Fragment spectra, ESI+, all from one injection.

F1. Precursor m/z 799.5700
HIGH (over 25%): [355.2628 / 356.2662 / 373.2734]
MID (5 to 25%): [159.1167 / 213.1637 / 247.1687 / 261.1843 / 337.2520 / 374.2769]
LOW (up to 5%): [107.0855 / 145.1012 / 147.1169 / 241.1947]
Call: Composition C48H79O9+; not identified further. This ion alone may not settle the call. (p = 0.93). Observed at 3.9 min.
Peaks: m/z 107.0855 C8H11+ | m/z 145.1012 C11H13+ | m/z 147.1169 C11H15+ | m/z 159.1167 C12H15+ | m/z 213.1637 C16H21+ | m/z 241.1947 C18H25+ | m/z 247.1687 C16H23O2+ | m/z 261.1843 C17H25O2+ | m/z 337.2520 C24H33O+ | m/z 355.2628 C24H35O2+ | m/z 373.2734 C24H37O3+

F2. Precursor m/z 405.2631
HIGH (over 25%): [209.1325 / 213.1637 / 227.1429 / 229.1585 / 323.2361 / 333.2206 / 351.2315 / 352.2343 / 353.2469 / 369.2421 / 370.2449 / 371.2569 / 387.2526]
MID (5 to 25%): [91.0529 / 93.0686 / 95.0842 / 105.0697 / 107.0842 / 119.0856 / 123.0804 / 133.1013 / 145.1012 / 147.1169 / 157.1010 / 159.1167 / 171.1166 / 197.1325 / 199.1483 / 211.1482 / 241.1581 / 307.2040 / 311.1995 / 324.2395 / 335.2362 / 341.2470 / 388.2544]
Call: Likely formula C24H36O5 ([M+H]+, ion C24H37O5+). Likely class: Steroids and steroid derivatives. (p = 0.93). Observed at 3.9 min.
Peaks: m/z 105.0697 C8H9+ | m/z 119.0856 C9H11+ | m/z 123.0804 C8H11O+ | m/z 133.1013 C10H13+ | m/z 145.1012 C11H13+ | m/z 147.1169 C11H15+ | m/z 157.1010 C12H13+ | m/z 159.1167 C12H15+ | m/z 171.1166 C13H15+ | m/z 197.1325 C15H17+ | m/z 199.1483 C15H19+ | m/z 209.1325 C16H17+ | m/z 211.1482 C16H19+ | m/z 213.1637 C16H21+ | m/z 227.1429 C16H19O+ | m/z 229.1585 C16H21O+ | m/z 241.1581 C17H21O+ | m/z 307.2040 C22H27O+ | m/z 311.1995 C21H27O2+ | m/z 323.2361 C23H31O+ | m/z 333.2206 C24H29O+ | m/z 341.2470 C23H33O2+ | m/z 351.2315 C24H31O2+ | m/z 369.2421 C24H33O3+ | m/z 387.2526 C24H35O4+
Possible structures for C24H36O5 [M+H]+ (probability): 7beta-hydroxy-3,12-dioxo-5beta-cholan-24-oate, CC(CCC(=O)O)C1CCC2C3C(O)CC4CC(=O)CCC4(C)C3CC(=O)C12C (10%) | not listed (90%)

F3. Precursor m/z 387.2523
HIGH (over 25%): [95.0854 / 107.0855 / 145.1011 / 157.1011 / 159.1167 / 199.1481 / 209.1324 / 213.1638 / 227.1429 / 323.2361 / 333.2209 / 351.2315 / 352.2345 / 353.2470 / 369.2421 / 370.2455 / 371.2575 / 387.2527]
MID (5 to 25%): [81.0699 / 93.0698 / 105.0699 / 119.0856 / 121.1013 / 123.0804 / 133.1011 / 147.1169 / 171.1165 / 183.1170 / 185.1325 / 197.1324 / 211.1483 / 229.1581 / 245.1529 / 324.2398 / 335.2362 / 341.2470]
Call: Composition C24H35O4+; not identified further. (p = 1.00). Observed at 4.0 min.
Peaks: m/z 81.0699 C6H9+ | m/z 93.0698 C7H9+ | m/z 95.0854 C7H11+ | m/z 105.0699 C8H9+ | m/z 107.0855 C8H11+ | m/z 119.0856 C9H11+ | m/z 121.1013 C9H13+ | m/z 123.0804 C8H11O+ | m/z 133.1011 C10H13+ | m/z 145.1011 C11H13+ | m/z 147.1169 C11H15+ | m/z 157.1011 C12H13+ | m/z 159.1167 C12H15+ | m/z 171.1165 C13H15+ | m/z 183.1170 C14H15+ | m/z 185.1325 C14H17+ | m/z 197.1324 C15H17+ | m/z 199.1481 C15H19+ | m/z 209.1324 C16H17+ | m/z 211.1483 C16H19+ | m/z 213.1638 C16H21+ | m/z 227.1429 C16H19O+ | m/z 229.1581 C16H21O+ | m/z 245.1529 C16H21O2+ | m/z 323.2361 C23H31O+ | m/z 333.2209 C24H29O+ | m/z 341.2470 C23H33O2+ | m/z 351.2315 C24H31O2+ | m/z 369.2421 C24H33O3+ | m/z 387.2527 C24H35O4+ precursor

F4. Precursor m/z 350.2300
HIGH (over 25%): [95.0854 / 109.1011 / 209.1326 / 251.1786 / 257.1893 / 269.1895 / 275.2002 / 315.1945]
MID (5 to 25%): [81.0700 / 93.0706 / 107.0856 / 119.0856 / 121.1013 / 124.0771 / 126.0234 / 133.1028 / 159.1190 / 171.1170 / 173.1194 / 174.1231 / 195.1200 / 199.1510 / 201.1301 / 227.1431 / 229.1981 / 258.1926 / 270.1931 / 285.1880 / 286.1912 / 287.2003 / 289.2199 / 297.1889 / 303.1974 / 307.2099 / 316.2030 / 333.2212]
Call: Likely formula C20H28O4 ([M+NH4]+, ion C20H32NO4+). (p = 0.93). Observed at 3.9 min.
Peaks: m/z 81.0700 C6H9+ | m/z 93.0706 C7H9+ | m/z 95.0854 C7H11+ | m/z 107.0856 C8H11+ | m/z 109.1011 C8H13+ | m/z 119.0856 C9H11+ | m/z 121.1013 C9H13+ | m/z 171.1170 C13H15+ | m/z 173.1194 C12H15N+• | m/z 251.1786 C19H23+ | m/z 257.1893 C18H25O+ | m/z 269.1895 C19H25O+ | m/z 275.2002 C18H27O2+ | m/z 287.2003 C19H27O2+ | m/z 303.1974 C19H27O3+ | m/z 315.1945 C20H27O3+
Possible structures for C20H28O4 [M+NH4]+ (probability): CC(C)(O)c1ccc2c(c1)C(O)CC1C(C)(C(=O)O)CCCC21C (19%) | CC(CO)c1ccc2c(c1)C(O)CC1C(C)(C(=O)O)CCCC21C (12%) | 1beta,7beta-Dihydroxydehydroabietic acid, CC(C)c1ccc2c(c1)C(O)CC1C(C)(C(=O)O)CCC(O)C21C (4%) | not listed (65%)

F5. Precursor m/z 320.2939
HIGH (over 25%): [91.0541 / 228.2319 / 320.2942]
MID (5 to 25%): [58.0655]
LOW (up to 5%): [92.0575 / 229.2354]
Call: Likely formula C21H38NO ([M]+, ion C21H38NO+). (p = 0.95). Observed at 3.9 min.
Peaks: m/z 58.0655 C3H8N+ | m/z 91.0541 C7H7+ | m/z 228.2319 C14H30NO+ | m/z 320.2942 C21H38NO+ precursor
Possible structures for C21H38NO [M]+ (probability): benzyl-(12-hydroxydodecyl)-dimethylazanium, C[N+](C)(CCCCCCCCCCCCO)Cc1ccccc1 (48%) | benzyl-(2-hydroxydodecyl)-dimethylazanium, CCCCCCCCCCC(O)C[N+](C)(C)Cc1ccccc1 (12%) | benzyl-(11-hydroxydodecyl)-dimethylazanium, CC(O)CCCCCCCCCC[N+](C)(C)Cc1ccccc1 (10%) | not listed (30%)

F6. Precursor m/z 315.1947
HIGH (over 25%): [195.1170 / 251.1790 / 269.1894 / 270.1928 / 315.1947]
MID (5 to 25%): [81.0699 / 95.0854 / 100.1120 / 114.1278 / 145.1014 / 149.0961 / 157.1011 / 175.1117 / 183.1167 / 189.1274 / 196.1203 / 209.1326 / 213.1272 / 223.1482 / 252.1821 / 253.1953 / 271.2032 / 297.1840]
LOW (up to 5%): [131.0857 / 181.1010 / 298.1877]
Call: Composition C20H27O3+; not identified further. Likely class: Prenol lipids. May be an in-source fragment. (p = 1.00). Observed at 3.9 min.
Peaks: m/z 81.0699 C6H9+ | m/z 95.0854 C7H11+ | m/z 131.0857 C10H11+ | m/z 145.1014 C11H13+ | m/z 149.0961 C10H13O+ | m/z 157.1011 C12H13+ | m/z 175.1117 C12H15O+ | m/z 181.1010 C14H13+ | m/z 183.1167 C14H15+ | m/z 189.1274 C13H17O+ | m/z 195.1170 C15H15+ | m/z 209.1326 C16H17+ | m/z 213.1272 C15H17O+ | m/z 223.1482 C17H19+ | m/z 251.1790 C19H23+ | m/z 253.1953 C19H25+ | m/z 269.1894 C19H25O+ | m/z 297.1840 C20H25O2+ | m/z 315.1947 C20H27O3+ precursor

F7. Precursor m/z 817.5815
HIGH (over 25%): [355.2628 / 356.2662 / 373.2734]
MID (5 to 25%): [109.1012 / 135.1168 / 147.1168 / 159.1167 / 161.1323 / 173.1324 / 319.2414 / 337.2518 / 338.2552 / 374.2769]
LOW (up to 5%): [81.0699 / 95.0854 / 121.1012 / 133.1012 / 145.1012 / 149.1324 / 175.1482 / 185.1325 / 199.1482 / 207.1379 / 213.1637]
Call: Composition C48H81O10+; not identified further. (p = 1.00). Observed at 4.1 min.
Peaks: m/z 81.0699 C6H9+ | m/z 95.0854 C7H11+ | m/z 109.1012 C8H13+ | m/z 121.1012 C9H13+ | m/z 133.1012 C10H13+ | m/z 135.1168 C10H15+ | m/z 145.1012 C11H13+ | m/z 147.1168 C11H15+ | m/z 149.1324 C11H17+ | m/z 159.1167 C12H15+ | m/z 161.1323 C12H17+ | m/z 173.1324 C13H17+ | m/z 175.1482 C13H19+ | m/z 185.1325 C14H17+ | m/z 199.1482 C15H19+ | m/z 207.1379 C13H19O2+ | m/z 213.1637 C16H21+ | m/z 319.2414 C24H31+ | m/z 337.2518 C24H33O+ | m/z 355.2628 C24H35O2+ | m/z 373.2734 C24H37O3+
Possible structures for C24H40O5 [2M+H]+ (probability): cholic acid, CC(CCC(=O)O)C1CCC2C3C(O)CC4CC(O)CCC4(C)C3CC(O)C12C (30%) | not listed (70%)

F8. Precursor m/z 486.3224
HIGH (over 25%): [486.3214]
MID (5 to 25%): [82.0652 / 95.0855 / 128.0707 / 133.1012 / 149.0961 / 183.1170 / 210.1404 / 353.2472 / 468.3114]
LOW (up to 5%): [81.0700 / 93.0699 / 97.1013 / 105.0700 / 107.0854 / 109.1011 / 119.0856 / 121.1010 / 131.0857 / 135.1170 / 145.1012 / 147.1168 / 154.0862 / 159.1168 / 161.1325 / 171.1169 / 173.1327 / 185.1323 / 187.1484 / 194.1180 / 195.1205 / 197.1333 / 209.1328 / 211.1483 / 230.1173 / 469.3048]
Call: Composition C29H44NO5+; not identified further. (p = 0.98). Observed at 4.1 min.
Peaks: m/z 81.0700 C6H9+ | m/z 82.0652 C5H8N+ | m/z 93.0699 C7H9+ | m/z 95.0855 C7H11+ | m/z 97.1013 C7H13+ | m/z 105.0700 C8H9+ | m/z 107.0854 C8H11+ | m/z 109.1011 C8H13+ | m/z 119.0856 C9H11+ | m/z 121.1010 C9H13+ | m/z 128.0707 C6H10NO2+ | m/z 131.0857 C10H11+ | m/z 133.1012 C10H13+ | m/z 135.1170 C10H15+ | m/z 145.1012 C11H13+ | m/z 147.1168 C11H15+ | m/z 149.0961 C10H13O+ | m/z 154.0862 C8H12NO2+ | m/z 159.1168 C12H15+ | m/z 161.1325 C12H17+ | m/z 171.1169 C13H15+ | m/z 173.1327 C13H17+ | m/z 183.1170 C14H15+ | m/z 185.1323 C14H17+ | m/z 187.1484 C14H19+ | m/z 194.1180 C11H16NO2+ | m/z 197.1333 C15H17+ | m/z 209.1328 C16H17+ | m/z 210.1404 C16H18+• | m/z 211.1483 C16H19+ | m/z 230.1173 C14H16NO2+ | m/z 353.2472 C24H33O2+ | m/z 468.3114 C29H42NO4+ | m/z 486.3214 C29H44NO5+ precursor

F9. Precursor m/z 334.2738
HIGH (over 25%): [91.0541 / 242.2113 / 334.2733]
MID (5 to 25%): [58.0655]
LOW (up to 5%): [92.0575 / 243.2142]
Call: Likely formula C21H36NO2 ([M]+, ion C21H36NO2+). (p = 0.94). Observed at 4.0 min.
Peaks: m/z 58.0655 C3H8N+ | m/z 91.0541 C7H7+ | m/z 242.2113 C14H28NO2+ | m/z 334.2733 C21H36NO2+ precursor
Possible structures for C21H36NO2 [M]+ (probability): C[N+](C)(CCCCCCCCCCCC(=O)O)Cc1ccccc1 (in silico) (22%) | not listed (78%)

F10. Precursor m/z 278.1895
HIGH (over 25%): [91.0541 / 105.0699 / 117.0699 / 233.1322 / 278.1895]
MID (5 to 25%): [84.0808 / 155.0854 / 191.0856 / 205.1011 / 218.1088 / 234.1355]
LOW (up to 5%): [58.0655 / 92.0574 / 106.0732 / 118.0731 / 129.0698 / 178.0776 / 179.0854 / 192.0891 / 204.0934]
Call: Putatively Amitriptyline (C20H23N, [M+H]+): CN(C)CCC=C1c2ccccc2CCc2ccccc21. Observed at 3.9 min.
Peaks: m/z 58.0655 C3H8N+ dimethyliminium | m/z 84.0808 C5H10N+ | m/z 91.0541 C7H7+ benzyl/tropylium | m/z 105.0699 C8H9+ | m/z 117.0699 C9H9+ | m/z 129.0698 C10H9+ | m/z 155.0854 C12H11+ | m/z 179.0854 C14H11+ | m/z 191.0856 C15H11+ | m/z 205.1011 C16H13+ from *C=C1c2ccccc2CCc2ccccc21 | m/z 218.1088 C17H14+• | m/z 233.1322 C18H17+ | m/z 278.1895 C20H24N+ precursor

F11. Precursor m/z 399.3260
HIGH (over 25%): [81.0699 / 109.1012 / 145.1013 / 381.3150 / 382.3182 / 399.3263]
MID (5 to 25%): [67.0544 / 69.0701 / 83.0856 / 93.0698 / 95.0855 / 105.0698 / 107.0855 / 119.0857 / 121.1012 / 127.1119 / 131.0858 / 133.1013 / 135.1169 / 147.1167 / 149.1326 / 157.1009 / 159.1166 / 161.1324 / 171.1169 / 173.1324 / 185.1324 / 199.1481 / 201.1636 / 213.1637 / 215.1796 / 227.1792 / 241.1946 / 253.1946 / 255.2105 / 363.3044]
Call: Composition C27H43O2+; not identified further. Likely class: Steroids and steroid derivatives. (p = 1.00). Observed at 4.0 min.
Peaks: m/z 67.0544 C5H7+ | m/z 69.0701 C5H9+ | m/z 81.0699 C6H9+ | m/z 83.0856 C6H11+ | m/z 93.0698 C7H9+ | m/z 95.0855 C7H11+ | m/z 105.0698 C8H9+ | m/z 107.0855 C8H11+ | m/z 109.1012 C8H13+ | m/z 119.0857 C9H11+ | m/z 121.1012 C9H13+ | m/z 127.1119 C8H15O+ | m/z 131.0858 C10H11+ | m/z 133.1013 C10H13+ | m/z 135.1169 C10H15+ | m/z 145.1013 C11H13+ | m/z 147.1167 C11H15+ | m/z 149.1326 C11H17+ | m/z 157.1009 C12H13+ | m/z 159.1166 C12H15+ | m/z 161.1324 C12H17+ | m/z 171.1169 C13H15+ | m/z 173.1324 C13H17+ | m/z 185.1324 C14H17+ | m/z 199.1481 C15H19+ | m/z 201.1636 C15H21+ | m/z 213.1637 C16H21+ | m/z 215.1796 C16H23+ | m/z 227.1792 C17H23+ | m/z 241.1946 C18H25+ | m/z 253.1946 C19H25+ | m/z 255.2105 C19H27+ | m/z 363.3044 C27H39+ | m/z 381.3150 C27H41O+ | m/z 399.3263 C27H43O2+ precursor

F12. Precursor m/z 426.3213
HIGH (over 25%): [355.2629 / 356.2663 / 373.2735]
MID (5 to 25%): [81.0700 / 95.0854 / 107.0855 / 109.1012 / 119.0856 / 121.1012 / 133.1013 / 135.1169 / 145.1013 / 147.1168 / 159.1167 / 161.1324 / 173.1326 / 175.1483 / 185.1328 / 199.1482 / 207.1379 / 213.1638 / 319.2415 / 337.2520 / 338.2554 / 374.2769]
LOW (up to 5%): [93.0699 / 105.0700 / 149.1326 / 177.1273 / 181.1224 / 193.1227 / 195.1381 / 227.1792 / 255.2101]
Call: cholic acid, CC(CCC(=O)O)C1CCC2C3C(O)CC4CC(O)CCC4(C)C3CC(O)C12C or a close isomer (C24H40O5, [M+NH4]+). (p = 0.98). Observed at 4.0 min.
Peaks: m/z 81.0700 C6H9+ | m/z 93.0699 C7H9+ | m/z 95.0854 C7H11+ | m/z 105.0700 C8H9+ | m/z 107.0855 C8H11+ | m/z 109.1012 C8H13+ | m/z 119.0856 C9H11+ | m/z 121.1012 C9H13+ | m/z 133.1013 C10H13+ | m/z 135.1169 C10H15+ | m/z 145.1013 C11H13+ | m/z 147.1168 C11H15+ | m/z 149.1326 C11H17+ | m/z 159.1167 C12H15+ | m/z 161.1324 C12H17+ | m/z 173.1326 C13H17+ | m/z 175.1483 C13H19+ | m/z 177.1273 C12H17O+ | m/z 181.1224 C11H17O2+ | m/z 185.1328 C14H17+ | m/z 193.1227 C12H17O2+ | m/z 195.1381 C12H19O2+ | m/z 199.1482 C15H19+ | m/z 207.1379 C13H19O2+ | m/z 213.1638 C16H21+ | m/z 227.1792 C17H23+ | m/z 337.2520 C24H33O+ | m/z 355.2629 C24H35O2+ | m/z 373.2735 C24H37O3+
Possible structures for C24H40O5 [M+NH4]+ (probability): cholic acid, CC(CCC(=O)O)C1CCC2C3C(O)CC4CC(O)CCC4(C)C3CC(O)C12C (45%) | Muricholic acid, CC(CCC(=O)O)C1CCC2C3C(O)C(O)C4CC(O)CCC4(C)C3CCC12C (10%) | CC(CCC(=O)O)C1C(O)CC2C3C(O)CC4CCCCC4(C)C3CC(O)C21C (7%) | CC(CCC(=O)O)C1CC(O)C2C3CCC4CC(O)CCC4(C)C3C(O)CC12C (5%) | 1,3,12-Trihydroxycholan-24-oic acid, CC(CCC(=O)O)C1CCC2C3CCC4CC(O)CC(O)C4(C)C3CC(O)C12C (4%) | not listed (29%)

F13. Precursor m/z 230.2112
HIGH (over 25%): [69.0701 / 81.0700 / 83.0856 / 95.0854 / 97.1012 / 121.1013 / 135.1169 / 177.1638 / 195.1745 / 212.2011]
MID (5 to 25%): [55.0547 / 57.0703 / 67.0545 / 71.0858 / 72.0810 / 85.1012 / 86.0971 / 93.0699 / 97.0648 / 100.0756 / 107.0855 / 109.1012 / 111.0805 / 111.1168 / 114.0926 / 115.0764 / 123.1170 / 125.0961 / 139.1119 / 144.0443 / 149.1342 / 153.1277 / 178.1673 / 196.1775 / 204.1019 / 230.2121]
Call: Composition C13H28NO2+; not identified further. (p = 0.99). Observed at 4.0 min.
Peaks: m/z 55.0547 C4H7+ | m/z 57.0703 C4H9+ | m/z 67.0545 C5H7+ | m/z 69.0701 C5H9+ | m/z 71.0858 C5H11+ | m/z 72.0810 C4H10N+ | m/z 81.0700 C6H9+ | m/z 83.0856 C6H11+ | m/z 85.1012 C6H13+ | m/z 86.0971 C5H12N+ | m/z 93.0699 C7H9+ | m/z 95.0854 C7H11+ | m/z 97.0648 C6H9O+ | m/z 97.1012 C7H13+ | m/z 100.0756 C5H10NO+ | m/z 107.0855 C8H11+ | m/z 109.1012 C8H13+ | m/z 111.0805 C7H11O+ | m/z 111.1168 C8H15+ | m/z 115.0764 C6H11O2+ | m/z 121.1013 C9H13+ | m/z 123.1170 C9H15+ | m/z 125.0961 C8H13O+ | m/z 135.1169 C10H15+ | m/z 153.1277 C10H17O+ | m/z 177.1638 C13H21+ | m/z 195.1745 C13H23O+ | m/z 212.2011 C13H26NO+ | m/z 230.2121 C13H28NO2+ precursor

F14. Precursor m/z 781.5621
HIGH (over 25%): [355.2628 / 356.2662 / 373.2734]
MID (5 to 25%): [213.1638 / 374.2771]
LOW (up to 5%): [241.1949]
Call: Composition C48H77O8+; not identified further. This ion alone may not settle the call. (p = 0.94). Observed at 3.9 min.
Peaks: m/z 213.1638 C16H21+ | m/z 241.1949 C18H25+ | m/z 355.2628 C24H35O2+ | m/z 373.2734 C24H37O3+

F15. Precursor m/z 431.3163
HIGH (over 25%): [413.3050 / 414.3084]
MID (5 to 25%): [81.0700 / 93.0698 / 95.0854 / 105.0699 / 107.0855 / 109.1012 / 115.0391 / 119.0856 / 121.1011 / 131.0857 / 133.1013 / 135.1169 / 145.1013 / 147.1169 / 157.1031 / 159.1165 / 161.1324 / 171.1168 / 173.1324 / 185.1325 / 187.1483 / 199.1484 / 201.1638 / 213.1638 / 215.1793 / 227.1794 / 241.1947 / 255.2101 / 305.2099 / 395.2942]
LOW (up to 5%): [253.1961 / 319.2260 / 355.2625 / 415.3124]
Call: Composition C27H43O4+; not identified further. Likely class: Steroids and steroid derivatives. (p = 1.00). Observed at 4.0 min.
Peaks: m/z 81.0700 C6H9+ | m/z 93.0698 C7H9+ | m/z 95.0854 C7H11+ | m/z 105.0699 C8H9+ | m/z 107.0855 C8H11+ | m/z 109.1012 C8H13+ | m/z 115.0391 C5H7O3+ | m/z 119.0856 C9H11+ | m/z 121.1011 C9H13+ | m/z 131.0857 C10H11+ | m/z 133.1013 C10H13+ | m/z 135.1169 C10H15+ | m/z 145.1013 C11H13+ | m/z 147.1169 C11H15+ | m/z 159.1165 C12H15+ | m/z 161.1324 C12H17+ | m/z 171.1168 C13H15+ | m/z 173.1324 C13H17+ | m/z 185.1325 C14H17+ | m/z 187.1483 C14H19+ | m/z 199.1484 C15H19+ | m/z 201.1638 C15H21+ | m/z 213.1638 C16H21+ | m/z 215.1793 C16H23+ | m/z 227.1794 C17H23+ | m/z 241.1947 C18H25+ | m/z 253.1961 C19H25+ | m/z 255.2101 C19H27+ | m/z 305.2099 C19H29O3+ | m/z 319.2260 C20H31O3+ | m/z 355.2625 C24H35O2+ | m/z 395.2942 C27H39O2+ | m/z 413.3050 C27H41O3+

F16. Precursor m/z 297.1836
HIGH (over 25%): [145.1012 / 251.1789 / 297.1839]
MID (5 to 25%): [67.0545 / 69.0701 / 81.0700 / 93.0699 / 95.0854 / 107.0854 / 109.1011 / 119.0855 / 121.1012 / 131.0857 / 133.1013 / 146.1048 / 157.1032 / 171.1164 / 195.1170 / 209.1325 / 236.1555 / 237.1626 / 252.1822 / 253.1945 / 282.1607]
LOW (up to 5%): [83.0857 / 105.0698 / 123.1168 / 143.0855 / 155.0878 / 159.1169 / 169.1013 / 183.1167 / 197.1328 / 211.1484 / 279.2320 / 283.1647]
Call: Composition C20H25O2+; not identified further. (p = 1.00). Observed at 4.1 min.
Peaks: m/z 67.0545 C5H7+ | m/z 69.0701 C5H9+ | m/z 81.0700 C6H9+ | m/z 83.0857 C6H11+ | m/z 93.0699 C7H9+ | m/z 95.0854 C7H11+ | m/z 105.0698 C8H9+ | m/z 107.0854 C8H11+ | m/z 109.1011 C8H13+ | m/z 119.0855 C9H11+ | m/z 121.1012 C9H13+ | m/z 123.1168 C9H15+ | m/z 131.0857 C10H11+ | m/z 133.1013 C10H13+ | m/z 143.0855 C11H11+ | m/z 145.1012 C11H13+ | m/z 159.1169 C12H15+ | m/z 169.1013 C13H13+ | m/z 171.1164 C13H15+ | m/z 183.1167 C14H15+ | m/z 195.1170 C15H15+ | m/z 197.1328 C15H17+ | m/z 209.1325 C16H17+ | m/z 211.1484 C16H19+ | m/z 236.1555 C18H20+• | m/z 237.1626 C18H21+ | m/z 251.1789 C19H23+ | m/z 253.1945 C19H25+ | m/z 282.1607 C19H22O2+• | m/z 297.1839 C20H25O2+ precursor

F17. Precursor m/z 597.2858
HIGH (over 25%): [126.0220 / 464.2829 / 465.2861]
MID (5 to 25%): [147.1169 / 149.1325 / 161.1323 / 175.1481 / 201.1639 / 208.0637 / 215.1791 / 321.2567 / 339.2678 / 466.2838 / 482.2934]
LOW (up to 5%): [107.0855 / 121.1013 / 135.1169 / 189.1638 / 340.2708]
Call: Taurochenodeoxycholic acid 3-sulfate, CC(CCC(=O)NCCS(=O)(=O)O)C1CCC2C3C(O)CC4CC(OS(=O)(=O)O)CCC4(C)C3CCC12C or a close isomer (C26H45NO9S2, [M+NH4]+). (p = 0.91). Observed at 4.1 min.
Peaks: m/z 107.0855 C8H11+ | m/z 121.1013 C9H13+ | m/z 126.0220 C2H8NO3S+ | m/z 135.1169 C10H15+ | m/z 147.1169 C11H15+ | m/z 149.1325 C11H17+ | m/z 161.1323 C12H17+ | m/z 175.1481 C13H19+ | m/z 189.1638 C14H21+ | m/z 201.1639 C15H21+ | m/z 208.0637 C7H14NO4S+ | m/z 215.1791 C16H23+ | m/z 339.2678 C24H35O+ | m/z 466.2838 C22H44NO7S+ | m/z 482.2934 C23H48NO5S2+
Possible structures for C26H45NO9S2 [M+NH4]+ (probability): Taurochenodeoxycholic acid 3-sulfate, CC(CCC(=O)NCCS(=O)(=O)O)C1CCC2C3C(O)CC4CC(OS(=O)(=O)O)CCC4(C)C3CCC12C (38%) | Taurochenodeoxycholic acid 7-sulfate, CC(CCC(=O)NCCS(=O)(=O)O)C1CCC2C3C(OS(=O)(=O)O)CC4CC(O)CCC4(C)C3CCC12C (12%) | taurodeoxycholic acid 3-sulfate, CC(CCC(=O)NCCS(=O)(=O)O)C1CCC2C3CCC4CC(OS(=O)(=O)O)CCC4(C)C3CC(O)C12C (9%) | not listed (41%)

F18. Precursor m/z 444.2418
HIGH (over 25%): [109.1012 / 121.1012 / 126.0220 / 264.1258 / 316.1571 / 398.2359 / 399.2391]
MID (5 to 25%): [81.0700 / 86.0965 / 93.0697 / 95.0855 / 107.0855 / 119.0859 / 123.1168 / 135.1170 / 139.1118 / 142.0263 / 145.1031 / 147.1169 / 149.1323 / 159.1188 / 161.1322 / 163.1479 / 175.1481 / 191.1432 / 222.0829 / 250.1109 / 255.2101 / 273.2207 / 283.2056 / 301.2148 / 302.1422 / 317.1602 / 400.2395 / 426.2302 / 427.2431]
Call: Likely formula C22H37NO6S ([M+H]+, ion C22H38NO6S+). (p = 0.86). Observed at 3.9 min.
Peaks: m/z 81.0700 C6H9+ | m/z 86.0965 C5H12N+ | m/z 93.0697 C7H9+ | m/z 95.0855 C7H11+ | m/z 107.0855 C8H11+ | m/z 109.1012 C8H13+ | m/z 119.0859 C9H11+ | m/z 121.1012 C9H13+ | m/z 123.1168 C9H15+ | m/z 126.0220 C2H8NO3S+ | m/z 135.1170 C10H15+ | m/z 139.1118 C9H15O+ | m/z 147.1169 C11H15+ | m/z 149.1323 C11H17+ | m/z 161.1322 C12H17+ | m/z 163.1479 C12H19+ | m/z 175.1481 C13H19+ | m/z 191.1432 C13H19O+ | m/z 250.1109 C10H20NO4S+ | m/z 255.2101 C19H27+ | m/z 264.1258 C11H22NO4S+ | m/z 273.2207 C19H29O+ | m/z 283.2056 C20H27O+ | m/z 301.2148 C20H29O2+ | m/z 302.1422 C14H24NO4S+ | m/z 316.1571 C15H26NO4S+ | m/z 398.2359 C21H36NO4S+ | m/z 426.2302 C22H36NO5S+

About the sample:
Sample origin: Mus musculus
Mass spectrometer: Q Exactive
Study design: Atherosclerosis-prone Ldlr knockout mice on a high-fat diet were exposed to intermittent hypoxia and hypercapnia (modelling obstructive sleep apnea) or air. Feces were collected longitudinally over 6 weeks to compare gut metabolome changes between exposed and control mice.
Medium: high-fat diet
Material: feces
Treatment: air (control)
Method: RPLC positive mode Q Exactive
Health: healthy
Time: age 14 weeks
Genotype: Ldlr knockout
Data set: OSA mice LDLR-KO feces (6 weeks; positive mode)
